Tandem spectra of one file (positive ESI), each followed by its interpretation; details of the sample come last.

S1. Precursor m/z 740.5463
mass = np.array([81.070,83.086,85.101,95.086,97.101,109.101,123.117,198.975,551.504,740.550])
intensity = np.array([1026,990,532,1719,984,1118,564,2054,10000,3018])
annotation = ["C6H9+","C6H11+","C6H13+","C7H11+","C7H13+","C8H13+","C9H15+","","C35H67O4+","C38H79NO10P+ precursor"]
ID: The ion is C38H79NO10P+. Likely class: Glycerophospholipids. (p = 0.95). Eluted at 7.2 min.

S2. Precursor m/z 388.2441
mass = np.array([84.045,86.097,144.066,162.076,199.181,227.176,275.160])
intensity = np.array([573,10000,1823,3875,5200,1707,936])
annotation = ["C4H6NO+","C5H12N+","C6H10NO3+","C6H12NO4+","C11H23N2O+","C12H23N2O2+","C12H23N2O5+"]
ID: Likely formula C18H33N3O6 ([M+H]+, ion C18H34N3O6+). (p = 1.00). Eluted at 2.3 min.

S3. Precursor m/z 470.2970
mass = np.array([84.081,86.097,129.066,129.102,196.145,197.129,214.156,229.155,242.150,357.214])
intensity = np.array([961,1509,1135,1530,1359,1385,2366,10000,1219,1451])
annotation = ["C5H10N+","C5H12N+","C5H9N2O2+","C6H13N2O+","C10H18N3O+","C10H17N2O2+","C10H20N3O2+","C11H21N2O3+","C11H20N3O3+","C16H29N4O5+"]
ID: Likely formula C22H39N5O6 ([M+H]+, ion C22H40N5O6+). (p = 0.95). Eluted at 2.5 min.

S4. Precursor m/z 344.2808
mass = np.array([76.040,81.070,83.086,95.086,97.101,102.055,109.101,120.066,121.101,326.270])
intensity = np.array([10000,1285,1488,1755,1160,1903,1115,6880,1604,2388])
annotation = ["C2H6NO2+","C6H9+","C6H11+","C7H11+","C7H13+","C4H8NO2+","C8H13+","C4H10NO3+","C9H13+","C19H36NO3+"]
ID: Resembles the [M+H]+ spectrum of FA 17:1 amide of threonine (m/z 370.2952); the precursor differs by -C2H2. (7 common, 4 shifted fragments) Formula C19H37NO4, [M+H]+. The scaffold is a hypothesis. Eluted at 5.4 min.

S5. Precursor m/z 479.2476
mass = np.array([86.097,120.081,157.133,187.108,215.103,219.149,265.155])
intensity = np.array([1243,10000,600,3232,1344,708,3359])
annotation = ["C5H12N+","C8H10N+","C8H17N2O+","C8H15N2O3+","C9H15N2O4+","C13H19N2O+","C14H21N2O3+"]
ID: Likely formula C23H34N4O7 ([M+H]+, ion C23H35N4O7+). Likely class: Polypeptides. (p = 0.98). Eluted at 2.5 min.
Possible structures for C23H34N4O7 [M+H]+ (probability): CC(C)C(NC(=O)C(Cc1ccccc1)NC(=O)C(NC(=O)C(N)CC(=O)O)C(C)C)C(=O)O (in silico) 0.19 | none of these 0.81

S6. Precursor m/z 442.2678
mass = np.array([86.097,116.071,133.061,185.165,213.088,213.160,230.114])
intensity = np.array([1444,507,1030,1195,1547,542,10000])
annotation = ["C5H12N+","C5H10NO2+","C4H9N2O3+","C10H21N2O+","C9H13N2O4+","C11H21N2O2+","C9H16N3O4+"]
ID: Likely formula C20H35N5O6 ([M+H]+, ion C20H36N5O6+). (p = 0.97). Eluted at 1.4 min.
Possible structures for C20H35N5O6 [M+H]+ (probability): CCC(C)C(N)C(=O)NC(C(=O)N1CCCC1C(=O)NC(CC(N)=O)C(=O)O)C(C)C (in silico) 0.10 | CC(C)CC(N)C(=O)NC(C(=O)N1CCCC1C(=O)NC(CC(N)=O)C(=O)O)C(C)C (in silico) 0.07 | none of these 0.83

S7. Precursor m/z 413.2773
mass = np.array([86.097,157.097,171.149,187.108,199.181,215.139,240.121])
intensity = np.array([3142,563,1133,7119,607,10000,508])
annotation = ["C5H12N+","C7H13N2O2+","C9H19N2O+","C8H15N2O3+","C11H23N2O+","C10H19N2O3+",""]
ID: Likely formula C20H36N4O5 ([M+H]+, ion C20H37N4O5+). Likely class: Polypeptides. (p = 0.97). Eluted at 2.0 min.

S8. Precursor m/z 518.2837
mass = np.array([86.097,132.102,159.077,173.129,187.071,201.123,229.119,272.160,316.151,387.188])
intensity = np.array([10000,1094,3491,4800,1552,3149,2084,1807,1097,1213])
annotation = ["C5H12N+","C6H14NO2+","C6H11N2O3+","C8H17N2O2+","C7H11N2O4+","C9H17N2O3+","C10H17N2O4+","C12H22N3O4+","C13H22N3O6+","C16H27N4O7+"]
ID: Likely formula C22H39N5O9 ([M+H]+, ion C22H40N5O9+). (p = 0.96). Eluted at 2.1 min.

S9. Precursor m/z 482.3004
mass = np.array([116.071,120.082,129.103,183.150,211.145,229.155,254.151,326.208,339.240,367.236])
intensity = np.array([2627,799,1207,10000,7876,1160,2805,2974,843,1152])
annotation = ["C5H10NO2+","C8H10N+","C6H13N2O+","C10H19N2O+","C11H19N2O2+","C11H21N2O3+","","C16H28N3O4+","C17H31N4O3+",""]
ID: Likely formula C23H39N5O6 ([M+H]+, ion C23H40N5O6+). Likely class: Polypeptides. (p = 0.94). Eluted at 2.5 min.

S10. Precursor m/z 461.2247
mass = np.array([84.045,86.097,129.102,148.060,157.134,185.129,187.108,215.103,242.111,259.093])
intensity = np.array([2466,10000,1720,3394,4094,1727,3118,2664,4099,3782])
annotation = ["C4H6NO+","C5H12N+","C6H13N2O+","C5H10NO4+","C8H17N2O+","C9H17N2O2+","C8H15N2O3+","C9H15N2O4+","","C10H15N2O6+"]
ID: Likely formula C19H32N4O9 ([M+H]+, ion C19H33N4O9+). Likely class: Polypeptides. (p = 0.99). Eluted at 0.9 min.

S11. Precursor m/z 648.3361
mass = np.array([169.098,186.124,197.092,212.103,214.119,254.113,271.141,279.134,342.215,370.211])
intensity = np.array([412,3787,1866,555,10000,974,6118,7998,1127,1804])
annotation = ["C8H13N2O2+","C8H16N3O2+","C9H13N2O3+","C9H14N3O3+","C9H16N3O3+","","C11H19N4O4+","C14H19N2O4+","C15H28N5O4+",""]
ID: Likely formula C30H45N7O9 ([M+H]+, ion C30H46N7O9+). Likely class: Polypeptides. (p = 0.98). Eluted at 2.3 min.
Possible structures for C30H45N7O9 [M+H]+ (probability): CC(C)C(NC(=O)C(N)CC(N)=O)C(=O)NCC(=O)NC(C(=O)N1CCCC1C(=O)NC(Cc1ccc(O)cc1)C(=O)O)C(C)C (in silico) 0.22 | none of these 0.78

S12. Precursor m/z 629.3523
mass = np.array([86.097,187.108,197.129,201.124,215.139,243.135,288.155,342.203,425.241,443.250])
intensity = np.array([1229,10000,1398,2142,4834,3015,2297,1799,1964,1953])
annotation = ["C5H12N+","C8H15N2O3+","C10H17N2O2+","C9H17N2O3+","C10H19N2O3+","","C12H22N3O5+","C16H28N3O5+","C20H33N4O6+","C20H35N4O7+"]
ID: Likely formula C28H48N6O10 ([M+H]+, ion C28H49N6O10+). (p = 0.97). Eluted at 2.0 min.

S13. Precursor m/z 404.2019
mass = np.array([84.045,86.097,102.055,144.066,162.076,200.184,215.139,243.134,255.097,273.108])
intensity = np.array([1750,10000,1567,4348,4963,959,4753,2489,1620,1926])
annotation = ["C4H6NO+","C5H12N+","C4H8NO2+","C6H10NO3+","C6H12NO4+","","C10H19N2O3+","C11H19N2O4+","C11H15N2O5+","C11H17N2O6+"]
ID: Likely formula C17H29N3O8 ([M+H]+, ion C17H30N3O8+). (p = 0.98). Eluted at 1.7 min.

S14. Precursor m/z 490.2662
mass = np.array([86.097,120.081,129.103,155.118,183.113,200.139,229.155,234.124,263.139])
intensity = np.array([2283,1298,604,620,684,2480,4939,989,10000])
annotation = ["C5H12N+","C8H10N+","C6H13N2O+","C8H15N2O+","C9H15N2O2+","C9H18N3O2+","C11H21N2O3+","C12H16N3O2+","C14H19N2O3+"]
ID: Likely formula C24H35N5O6 ([M+H]+, ion C24H36N5O6+). (p = 0.96). Eluted at 2.8 min.

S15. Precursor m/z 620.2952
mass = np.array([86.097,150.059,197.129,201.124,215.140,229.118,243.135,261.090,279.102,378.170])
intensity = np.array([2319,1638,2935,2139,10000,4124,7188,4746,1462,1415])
annotation = ["C5H12N+","C5H12NO2S+","C10H17N2O2+","C9H17N2O3+","C10H19N2O3+","C10H17N2O4+","C11H19N2O4+","","",""]
ID: Likely formula C26H45N5O10S ([M+H]+, ion C26H46N5O10S+). Likely class: Carboxylic acids and derivatives. (p = 0.99). Eluted at 2.5 min.

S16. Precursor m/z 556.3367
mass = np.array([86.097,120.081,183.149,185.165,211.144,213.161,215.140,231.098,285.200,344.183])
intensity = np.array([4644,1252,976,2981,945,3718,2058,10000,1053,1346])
annotation = ["C5H12N+","C8H10N+","C10H19N2O+","C10H21N2O+","C11H19N2O2+","C11H21N2O2+","C10H19N2O3+","C9H15N2O5+","","C15H26N3O6+"]
ID: Likely formula C26H45N5O8 ([M+H]+, ion C26H46N5O8+). Likely class: Polypeptides. (p = 0.96). Eluted at 2.5 min.

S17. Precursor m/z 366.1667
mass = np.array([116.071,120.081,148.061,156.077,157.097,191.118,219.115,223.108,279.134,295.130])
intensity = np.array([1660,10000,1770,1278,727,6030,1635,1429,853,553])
annotation = ["C5H10NO2+","C8H10N+","C5H10NO4+","C6H10N3O2+","C7H13N2O2+","C11H15N2O+","","C11H15N2O3+","C14H19N2O4+","C14H19N2O5+"]
ID: Likely formula C17H23N3O6 ([M+H]+, ion C17H24N3O6+). (p = 0.98). Eluted at 1.2 min.

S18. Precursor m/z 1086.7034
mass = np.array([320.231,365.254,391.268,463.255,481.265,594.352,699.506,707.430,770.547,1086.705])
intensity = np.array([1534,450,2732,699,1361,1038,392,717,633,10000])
annotation = ["C16H31N3NaO2+","","","","","","","","","C55H97N7NaO13+ precursor"]
ID: Likely formula C55H97N7O13 ([M+Na]+, ion C55H97N7NaO13+). Likely class: Peptidomimetics. (p = 0.94). Eluted at 5.9 min.
Possible structures for C55H97N7O13 [M+Na]+ (probability): CC(C)CCCCCCCCCCCC1CC(=O)NC(CCC(=O)O)C(=O)NC(CC(C)C)C(=O)NC(CC(C)C)C(=O)NC(C(C)C)C(=O)NC(CC(=O)O)C(=O)NC(CC(C)C)C(=O)NC(CC(C)C)C(=O)O1 (in silico) 0.13 | CCC(C)C1NC(=O)C(CC(C)C)NC(=O)C(CC(=O)O)NC(=O)C(C(C)C)NC(=O)C(CC(C)C)NC(=O)C(CC(C)C)NC(=O)C(CCC(=O)O)NC(=O)CC(CCCCCCCCCCCC(C)C)OC1=O (in silico) 0.08 | none of these 0.79

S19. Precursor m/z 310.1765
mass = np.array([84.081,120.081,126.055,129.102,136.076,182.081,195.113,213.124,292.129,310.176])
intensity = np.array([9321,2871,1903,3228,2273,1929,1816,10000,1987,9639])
annotation = ["C5H10N+","C8H10N+","C6H8NO2+","C6H13N2O+","C8H10NO+","C9H12NO3+","C10H15N2O2+","C10H17N2O3+","","C15H24N3O4+ precursor"]
ID: Likely formula C15H23N3O4 ([M+H]+, ion C15H24N3O4+). (p = 0.99). Eluted at 0.7 min.
Possible structures for C15H23N3O4 [M+H]+ (probability): Pro-Pro-Pro, O=C(O)C1CCCN1C(=O)C1CCCN1C(=O)C1CCCN1 0.48 | H-Lys-Tyr-OH, NCCCCC(N)C(=O)NC(Cc1ccc(O)cc1)C(=O)O 0.03 | none of these 0.49

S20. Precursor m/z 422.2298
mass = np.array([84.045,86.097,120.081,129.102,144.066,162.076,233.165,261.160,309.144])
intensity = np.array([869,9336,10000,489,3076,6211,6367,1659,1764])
annotation = ["C4H6NO+","C5H12N+","C8H10N+","C6H13N2O+","C6H10NO3+","C6H12NO4+","C14H21N2O+","C15H21N2O2+","C15H21N2O5+"]
ID: Likely formula C21H31N3O6 ([M+H]+, ion C21H32N3O6+). (p = 0.98). Eluted at 2.5 min.

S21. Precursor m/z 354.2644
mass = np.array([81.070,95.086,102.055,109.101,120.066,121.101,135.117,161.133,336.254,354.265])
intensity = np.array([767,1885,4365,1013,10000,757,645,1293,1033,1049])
annotation = ["C6H9+","C7H11+","C4H8NO2+","C8H13+","C4H10NO3+","C9H13+","C10H15+","C12H17+","C20H34NO3+","C20H36NO4+ precursor"]
ID: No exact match. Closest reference: FA 18:2 amide of threonine ([M+H]+ 382.2952), shifted by -28.0313 (-C2H4). (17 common, 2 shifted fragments) Likely C20H35NO4, observed as [M+H]+. Probably C2H4 fewer (chain two carbons shorter); the site is not known. The link is tentative. Eluted at 4.7 min.

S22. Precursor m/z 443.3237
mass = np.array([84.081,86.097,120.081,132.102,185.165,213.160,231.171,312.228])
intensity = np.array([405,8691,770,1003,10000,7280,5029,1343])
annotation = ["C5H10N+","C5H12N+","C8H10N+","C6H14NO2+","C10H21N2O+","C11H21N2O2+","C11H23N2O3+","C16H30N3O3+"]
ID: Likely formula C22H42N4O5 ([M+H]+, ion C22H43N4O5+). (p = 0.96). Eluted at 2.8 min.

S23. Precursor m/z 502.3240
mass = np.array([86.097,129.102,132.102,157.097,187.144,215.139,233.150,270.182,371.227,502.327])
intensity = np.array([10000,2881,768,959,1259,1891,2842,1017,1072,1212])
annotation = ["C5H12N+","C6H13N2O+","C6H14NO2+","C7H13N2O2+","C9H19N2O2+","C10H19N2O3+","C10H21N2O4+","C13H24N3O3+","","C23H44N5O7+ precursor"]
ID: Likely formula C23H43N5O7 ([M+H]+, ion C23H44N5O7+). Likely class: Carboxylic acids and derivatives. (p = 0.92). Eluted at 2.7 min.

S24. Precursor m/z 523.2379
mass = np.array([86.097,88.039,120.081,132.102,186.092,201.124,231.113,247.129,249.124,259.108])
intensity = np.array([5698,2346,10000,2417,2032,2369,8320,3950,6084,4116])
annotation = ["C5H12N+","C3H6NO2+","C8H10N+","C6H14NO2+","C12H12NO+","C9H17N2O3+","C13H15N2O2+","C10H19N2O5+","C13H17N2O3+","C14H15N2O3+"]
ID: Likely formula C24H34N4O9 ([M+H]+, ion C24H35N4O9+). Likely class: Polypeptides. (p = 0.99). Eluted at 2.7 min.
Possible structures for C24H34N4O9 [M+H]+ (probability): CC(C)CC(NC(=O)C(CC(=O)O)NC(=O)C(Cc1ccccc1)NC(=O)C(N)CCC(=O)O)C(=O)O (in silico) 0.09 | CCC(C)C(NC(=O)C(CC(=O)O)NC(=O)C(Cc1ccccc1)NC(=O)C(N)CCC(=O)O)C(=O)O (in silico) 0.04 | none of these 0.87

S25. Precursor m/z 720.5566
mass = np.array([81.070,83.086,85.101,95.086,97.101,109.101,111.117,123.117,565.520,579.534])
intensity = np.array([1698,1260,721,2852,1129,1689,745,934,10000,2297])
annotation = ["C6H9+","C6H11+","C6H13+","C7H11+","C7H13+","C8H13+","C8H15+","C9H15+","C36H69O4+","C37H71O4+"]
ID: The ion is C39H79NO8P+. Likely class: Glycerophospholipids. (p = 1.00). Eluted at 5.5 min.

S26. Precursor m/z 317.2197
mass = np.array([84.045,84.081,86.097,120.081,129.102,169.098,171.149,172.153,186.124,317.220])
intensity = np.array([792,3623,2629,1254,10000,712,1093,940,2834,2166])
annotation = ["C4H6NO+","C5H10N+","C5H12N+","C8H10N+","C6H13N2O+","C8H13N2O2+","C9H19N2O+","","C8H16N3O2+","C14H29N4O4+ precursor"]
ID: Likely formula C14H28N4O4 ([M+H]+, ion C14H29N4O4+). Likely class: Polypeptides. (p = 0.97). Eluted at 1.8 min.
Possible structures for C14H28N4O4 [M+H]+ (probability): Gly-Lys-Leu, CC(C)CC(NC(=O)C(CCCCN)NC(=O)CN)C(=O)O 0.06 | Gly-Lys-Ile, CCC(C)C(NC(=O)C(CCCCN)NC(=O)CN)C(=O)O 0.04 | none of these 0.90

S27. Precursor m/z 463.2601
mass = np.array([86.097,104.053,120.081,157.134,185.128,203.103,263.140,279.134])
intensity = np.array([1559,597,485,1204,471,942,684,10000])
annotation = ["C5H12N+","","C8H10N+","C8H17N2O+","C9H17N2O2+","C8H15N2O4+","C14H19N2O3+","C14H19N2O4+"]
ID: Level 4: C28H34N2O4 | [M+H]+. Eluted at 2.2 min.

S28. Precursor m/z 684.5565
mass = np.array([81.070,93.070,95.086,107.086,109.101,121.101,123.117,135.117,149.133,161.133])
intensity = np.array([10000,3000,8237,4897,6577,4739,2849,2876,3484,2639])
annotation = ["C6H9+","C7H9+","C7H11+","C8H11+","C8H13+","C9H13+","C9H15+","C10H15+","C11H17+","C12H17+"]
ID: Likely formula C43H70O5 ([M+NH4]+, ion C43H74NO5+). Likely class: Prenol lipids. (p = 0.92). Eluted at 6.0 min.

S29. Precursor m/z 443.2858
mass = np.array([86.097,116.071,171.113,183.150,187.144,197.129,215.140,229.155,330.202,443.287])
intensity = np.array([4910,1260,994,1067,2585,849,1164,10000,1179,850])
annotation = ["C5H12N+","C5H10NO2+","C8H15N2O2+","C10H19N2O+","C9H19N2O2+","C10H17N2O2+","C10H19N2O3+","C11H21N2O3+","C15H28N3O5+","C21H39N4O6+ precursor"]
ID: Likely formula C21H38N4O6 ([M+H]+, ion C21H39N4O6+). (p = 0.96). Eluted at 2.5 min.

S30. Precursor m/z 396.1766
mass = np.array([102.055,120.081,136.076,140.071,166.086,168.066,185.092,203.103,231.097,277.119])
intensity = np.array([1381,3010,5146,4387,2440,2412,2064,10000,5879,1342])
annotation = ["C4H8NO2+","C8H10N+","C8H10NO+","C7H10NO2+","C9H12NO2+","C8H10NO3+","C8H13N2O3+","C8H15N2O4+","C9H15N2O5+","C14H17N2O4+"]
ID: Likely formula C18H25N3O7 ([M+H]+, ion C18H26N3O7+). (p = 1.00). Eluted at 1.8 min.

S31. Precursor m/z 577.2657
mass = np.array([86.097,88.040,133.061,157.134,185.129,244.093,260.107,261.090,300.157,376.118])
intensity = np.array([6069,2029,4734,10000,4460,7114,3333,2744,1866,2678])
annotation = ["C5H12N+","C3H6NO2+","C4H9N2O3+","C8H17N2O+","C9H17N2O2+","C9H14N3O5+","","C10H17N2O4S+","","C14H22N3O7S+"]
ID: Likely formula C23H40N6O9S ([M+H]+, ion C23H41N6O9S+). (p = 0.98). Eluted at 1.9 min.

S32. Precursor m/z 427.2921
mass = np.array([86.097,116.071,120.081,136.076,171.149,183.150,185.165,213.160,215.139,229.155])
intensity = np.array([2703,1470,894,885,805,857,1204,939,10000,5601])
annotation = ["C5H12N+","C5H10NO2+","C8H10N+","C8H10NO+","C9H19N2O+","C10H19N2O+","C10H21N2O+","C11H21N2O2+","C10H19N2O3+","C11H21N2O3+"]
ID: Likely formula C21H38N4O5 ([M+H]+, ion C21H39N4O5+). (p = 0.90). Eluted at 2.4 min.
Possible structures for C21H38N4O5 [M+H]+ (probability): CCC(C)C(NC(=O)C(N)C(C)C)C(=O)N1CCCC1C(=O)NC(C(=O)O)C(C)C (in silico) 0.06 | CC(C)CC(NC(=O)C(N)C(C)C)C(=O)N1CCCC1C(=O)NC(C(=O)O)C(C)C 0.06 | none of these 0.88

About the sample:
Organism or sample type: Bacillus subtilis
Instrument: Q Exactive
Data set: Bacillus-Fungus interaction IV
